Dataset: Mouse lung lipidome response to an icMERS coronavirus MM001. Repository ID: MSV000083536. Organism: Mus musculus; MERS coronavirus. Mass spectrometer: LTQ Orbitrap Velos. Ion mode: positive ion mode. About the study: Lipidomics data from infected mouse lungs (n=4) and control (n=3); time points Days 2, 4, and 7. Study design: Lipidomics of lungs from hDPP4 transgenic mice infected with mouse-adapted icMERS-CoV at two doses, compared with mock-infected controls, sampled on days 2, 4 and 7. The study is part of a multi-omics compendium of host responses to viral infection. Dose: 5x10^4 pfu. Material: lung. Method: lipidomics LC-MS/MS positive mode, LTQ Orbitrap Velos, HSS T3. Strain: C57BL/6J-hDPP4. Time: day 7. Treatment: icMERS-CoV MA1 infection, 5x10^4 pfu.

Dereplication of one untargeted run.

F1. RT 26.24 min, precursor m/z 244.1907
93.0698   0.09 = C7H9+
95.0855   0.14 = C7H11+
97.0648   0.07 = C6H9O+
97.1012   0.30 = C7H13+
99.0804   0.04 = C6H11O+
107.0854   0.16 = C8H11+
109.1009   0.06 = C8H13+
111.0803   0.11 = C7H11O+
111.1166   0.06 = C8H15+
114.0912   0.05 = C6H12NO+
121.1011   0.24 = C9H13+
123.0805   0.10 = C8H11O+
123.1169   0.05 = C9H15+
125.0961   0.06 = C8H13O+
128.9538   0.09
133.1011   0.09 = C10H13+
135.1171   0.03
139.1116   0.04 = C9H15O+
149.1313   0.04
163.1480   1.00 = C12H19+
167.1435   0.02
173.1320   0.06 = C13H17+
181.1584   0.88 = C12H21O+
191.1433   0.04 = C13H19O+
198.1852   0.11 = C12H24NO+
199.1695   0.02
199.2162   0.03
202.1070   0.04
209.1529   0.19 = C13H21O2+
226.1462   0.03
227.1635   0.21 = C13H23O3+
What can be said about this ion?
The ion is C13H26NO3+. Estimated probability 1.00.

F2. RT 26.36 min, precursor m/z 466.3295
155.0102   0.04
294.3153   1.00 = C20H40N+
312.3257   0.36 = C20H42NO+
392.2922   0.10 = C20H43NO4P+
448.3182   0.14 = C23H47NO5P+
466.3279   0.14 = precursor
Which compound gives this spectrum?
Ion C23H49NO6P+, likely [M+H]+ of C23H48NO6P; structure open. Class: Glycerophospholipids. Estimated probability 0.98.

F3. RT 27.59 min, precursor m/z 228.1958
91.0543   0.02
93.0700   0.06 = C7H9+
95.0856   0.56 = C7H11+
97.0649   0.06 = C6H9O+
97.1012   0.20 = C7H13+
99.0806   0.02
105.0700   0.04 = C8H9+
107.0857   0.05 = C8H11+
109.1012   0.54 = C8H13+
111.0805   0.10 = C7H11O+
111.1169   0.06 = C8H15+
115.0755   0.05 = C6H11O2+
119.0856   0.13 = C9H11+
121.1011   0.06 = C9H13+
123.0804   0.05 = C8H11O+
123.1169   0.08 = C9H15+
125.0959   0.04 = C8H13O+
127.0753   0.02
129.0913   0.04 = C7H13O2+
133.1012   0.19 = C10H13+
135.1169   0.07 = C10H15+
137.0960   0.12
141.0911   0.03
147.1168   0.10 = C11H15+
149.1324   0.08 = C11H17+
151.1115   0.06 = C10H15O+
151.1481   0.14 = C11H19+
155.1068   0.03
165.1637   0.03
175.1479   1.00 = C13H19+
193.1584   0.55 = C13H21O+
210.1850   0.64 = C13H24NO+
211.1690   0.26 = C13H23O2+
228.1955   0.61 = precursor
Identity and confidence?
The ion is C13H26NO2+. Class: Fatty Acyls. Estimated probability 1.00.

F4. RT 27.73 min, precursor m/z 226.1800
91.0541   0.01
93.0700   0.02 = C7H9+
95.0856   0.07 = C7H11+
97.0648   0.01 = C6H9O+
98.0966   0.01
100.0756   0.01 = C5H10NO+
100.1121   0.02 = C6H14N+
105.0698   0.01
107.0856   0.06 = C8H11+
109.1013   0.02 = C8H13+
111.0804   0.02 = C7H11O+
114.0914   0.01 = C6H12NO+
121.1013   0.03 = C9H13+
123.1167   0.01
124.1118   0.01
125.0960   0.01 = C8H13O+
127.1117   0.01 = C8H15O+
128.1071   0.01
131.0855   0.04 = C10H11+
135.1168   0.01 = C10H15+
138.1276   0.01
142.1227   0.01 = C8H16NO+
147.1166   0.02 = C11H15+
149.1324   0.04 = C11H17+
163.1480   0.12 = C12H19+
164.1435   0.01 = C11H18N+
166.1588   0.05 = C11H20N+
167.1538   0.02
173.1323   0.26 = C13H17+
180.1745   0.09 = C12H22N+
181.1584   0.04 = C12H21O+
191.1428   0.09 = C13H19O+
198.1850   0.04 = C12H24NO+
208.1693   0.19 = C13H22NO+
209.1534   0.17 = C13H21O2+
226.1797   1.00 = precursor
What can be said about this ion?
The ion is C13H24NO2+. Estimated probability 1.00.

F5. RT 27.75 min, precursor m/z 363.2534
95.0857   0.04
97.1011   0.03
109.1012   0.03
123.0806   0.03
123.1173   0.02
149.0233   1.00 = C8H5O3+
164.0495   0.02
251.0450   0.06
307.1109   0.05
Annotation?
Ion C22H35O4+, likely [M+H]+ of C22H34O4; structure open. Class: Benzene and substituted derivatives. Estimated probability 0.97.
Structure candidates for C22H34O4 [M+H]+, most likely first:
  Diheptyl phthalate, CCCCCCCOC(=O)c1ccccc1C(=O)OCCCCCCC, p=9%
  2-tetradecoxycarbonylbenzoic acid, CCCCCCCCCCCCCCOC(=O)c1ccccc1C(=O)O, p=5%
  Diisoheptyl phthalate, CC(C)CCCCOC(=O)c1ccccc1C(=O)OCCCCC(C)C, p=4%
  none of these, p=82%

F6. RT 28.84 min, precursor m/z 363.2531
95.0856   0.03
109.1009   0.06 = C8H13+
123.0797   0.03
123.1167   0.05 = C9H15+
149.0233   1.00 = C8H5O3+
163.1484   0.02
164.9189   0.03
227.9401   0.02
251.0443   0.04
307.1089   0.05
345.3172   0.03
Best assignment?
Ion C22H35O4+, likely [M+H]+ of C22H34O4; structure open. Class: Benzene and substituted derivatives. Estimated probability 0.98.
Structure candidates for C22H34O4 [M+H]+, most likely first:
  Diheptyl phthalate, CCCCCCCOC(=O)c1ccccc1C(=O)OCCCCCCC, p=9%
  2-tetradecoxycarbonylbenzoic acid, CCCCCCCCCCCCCCOC(=O)c1ccccc1C(=O)O, p=5%
  Diisoheptyl phthalate, CC(C)CCCCOC(=O)c1ccccc1C(=O)OCCCCC(C)C, p=4%
  none of these, p=82%

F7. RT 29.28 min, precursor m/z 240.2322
98.0966   0.03 = C6H12N+
100.0761   0.01 = C5H10NO+
100.1122   0.22 = C6H14N+
112.0758   0.01 = C6H10NO+
112.1121   0.01
123.1168   0.02 = C9H15+
126.1275   0.01 = C8H16N+
127.1120   0.01
128.1433   0.01 = C8H18N+
136.1126   0.01
138.1276   0.01 = C9H16N+
140.1436   0.01 = C9H18N+
141.1274   0.03 = C9H17O+
142.1225   0.01 = C8H16NO+
142.1592   0.01 = C9H20N+
152.1073   0.01
152.1435   0.01
154.1217   0.01
156.1385   0.02 = C9H18NO+
156.1738   0.01
164.1433   0.01
166.1423   0.01
167.1544   0.02
180.1048   0.01
180.1382   0.01
180.1746   0.08 = C12H22N+
181.1698   0.04
182.1548   0.01
182.1900   0.01 = C12H24N+
183.1013   0.01
198.1231   0.01
222.1104   0.01
222.1850   0.03
240.2320   1.00 = precursor
What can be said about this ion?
Ion C15H30NO+, likely [M+H]+ of C15H29NO; structure open. Estimated probability 0.92.

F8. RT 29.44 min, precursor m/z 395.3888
95.0856   0.41 = C7H11+
97.1013   0.46 = C7H13+
106.9137   0.03
107.0853   0.04
109.1013   1.00 = C8H13+
111.1169   0.53 = C8H15+
121.1015   0.08 = C9H13+
123.1169   0.70 = C9H15+
125.1325   0.24 = C9H17+
127.1121   0.10 = C8H15O+
128.9538   0.03
135.1169   0.06 = C10H15+
137.1324   0.35 = C10H17+
139.1482   0.04 = C10H19+
149.1325   0.24 = C11H17+
151.1481   0.48 = C11H19+
163.1478   0.06 = C12H19+
164.9219   0.04
165.1639   0.18 = C12H21+
167.1440   0.04
175.9540   0.03
177.1638   0.07 = C13H21+
179.1792   0.10 = C13H23+
191.1793   0.20 = C14H23+
193.1704   0.05
193.1947   0.09 = C14H25+
207.2103   0.03
233.2247   0.06
238.9814   0.03
264.9669   0.02
286.2660   0.02
297.8740   0.03
307.1671   0.03
377.2782   0.03
377.3432   0.05
395.3922   0.08 = precursor
What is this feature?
Ion C26H51O2+, likely [M+H]+ of C26H50O2; structure open. Estimated probability 0.80.

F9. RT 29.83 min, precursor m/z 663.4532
383.1413   0.08 = C22H24O4P+
439.2030   0.43 = C26H32O4P+
495.2654   1.00 = C30H40O4P+
551.3268   0.23 = C34H48O4P+
607.3991   0.02
What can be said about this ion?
[M+H]+ of Tris(2,4-di-tert-butylphenyl)phosphate (C42H63O4P); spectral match. CC(C)(C)c1ccc(OP(=O)(Oc2ccc(C(C)(C)C)cc2C(C)(C)C)Oc2ccc(C(C)(C)C)cc2C(C)(C)C)c(C(C)(C)C)c1

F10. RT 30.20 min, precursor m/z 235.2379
118.1227   1.00 = C6H16NO+
128.9535   0.03
132.1382   0.05 = C7H18NO+
179.1065   0.02
Annotation?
The ion is C12H31N2O2+. Estimated probability 0.97.

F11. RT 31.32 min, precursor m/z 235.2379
118.1227   1.00 = C6H16NO+
128.9533   0.02
132.1381   0.05 = C7H18NO+
179.1064   0.04
Annotation?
The ion is C12H31N2O2+. Estimated probability 0.97.

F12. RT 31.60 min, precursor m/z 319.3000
93.0698   0.06 = C7H9+
95.0855   0.45 = C7H11+
97.1013   0.05 = C7H13+
105.0700   0.03 = C8H9+
107.0856   0.05 = C8H11+
109.1012   0.39 = C8H13+
111.0804   0.02 = C7H11O+
111.1170   0.02 = C8H15+
113.0961   0.01 = C7H13O+
119.0854   0.03 = C9H11+
121.1011   0.11 = C9H13+
123.1168   0.28 = C9H15+
128.9530   0.01
133.1008   0.05 = C10H13+
135.1168   0.12 = C10H15+
137.1324   0.14 = C10H17+
147.1168   0.04 = C11H15+
149.1322   0.06 = C11H17+
151.1480   0.09 = C11H19+
155.0592   0.02
161.1326   0.04 = C12H17+
163.1484   0.04 = C12H19+
165.1636   0.04 = C12H21+
175.1471   0.04 = C13H19+
177.1638   0.02 = C13H21+
189.1636   0.03 = C14H21+
191.1796   0.02 = C14H23+
205.1941   0.02 = C15H25+
219.2109   0.02 = C16H27+
221.1881   0.02
235.2051   0.02
249.2209   0.05
263.2353   0.03 = C18H31O+
277.2547   0.01
301.2888   0.18 = C22H37+
319.2989   1.00 = precursor
What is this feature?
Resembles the [M+H-H2O]+ spectrum of FA 18:2 (m/z 263.2369); the precursor differs by +C4H8. Ion formula C22H39O+. Reads as C4H8 more (longer chain). Treat the relationship as a lead only.

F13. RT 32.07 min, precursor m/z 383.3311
163.1122   0.04
247.2498   0.10
323.2743   1.00 = C24H35+
324.2524   0.11
365.3203   0.21 = C27H41+
366.3152   0.05
Annotation?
The ion is C27H43O+. Estimated probability 0.93.

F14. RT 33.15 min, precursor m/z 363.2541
95.0859   0.04
103.8972   0.03
109.1011   0.06 = C8H13+
123.1167   0.03
137.0954   0.03
149.0233   1.00 = C8H5O3+
251.0470   0.07
307.1086   0.09
313.0741   0.03
345.2596   0.03
346.1689   0.03
Which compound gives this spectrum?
Ion C22H35O4+, likely [M+H]+ of C22H34O4; structure open. Class: Benzene and substituted derivatives. Estimated probability 0.98.
Structure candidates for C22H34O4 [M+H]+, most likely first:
  Diheptyl phthalate, CCCCCCCOC(=O)c1ccccc1C(=O)OCCCCCCC, p=9%
  2-tetradecoxycarbonylbenzoic acid, CCCCCCCCCCCCCCOC(=O)c1ccccc1C(=O)O, p=5%
  Diisoheptyl phthalate, CC(C)CCCCOC(=O)c1ccccc1C(=O)OCCCCC(C)C, p=4%
  none of these, p=82%

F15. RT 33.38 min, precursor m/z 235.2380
118.1228   1.00 = C6H16NO+
128.9535   0.02
132.1385   0.05 = C7H18NO+
Which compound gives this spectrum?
The ion is C12H31N2O2+. Estimated probability 0.97.

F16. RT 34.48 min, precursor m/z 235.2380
118.1227   1.00 = C6H16NO+
128.9533   0.02
132.1383   0.05 = C7H18NO+
217.1948   0.02
What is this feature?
The ion is C12H31N2O2+. Estimated probability 0.97.

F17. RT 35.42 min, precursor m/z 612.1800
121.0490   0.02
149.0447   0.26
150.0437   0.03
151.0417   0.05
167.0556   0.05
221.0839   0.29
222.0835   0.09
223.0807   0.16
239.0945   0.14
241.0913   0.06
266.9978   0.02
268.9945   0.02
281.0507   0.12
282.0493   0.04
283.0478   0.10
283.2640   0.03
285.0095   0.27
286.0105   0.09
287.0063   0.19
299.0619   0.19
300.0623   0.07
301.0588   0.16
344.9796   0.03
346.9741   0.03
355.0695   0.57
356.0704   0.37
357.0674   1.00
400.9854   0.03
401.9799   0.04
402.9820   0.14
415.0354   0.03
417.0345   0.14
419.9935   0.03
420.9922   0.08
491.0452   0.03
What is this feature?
No annotation.

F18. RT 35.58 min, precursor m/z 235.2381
118.1226   1.00 = C6H16NO+
128.9533   0.02
132.1382   0.05 = C7H18NO+
179.1064   0.03
Annotation?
The ion is C12H31N2O2+. Estimated probability 0.97.
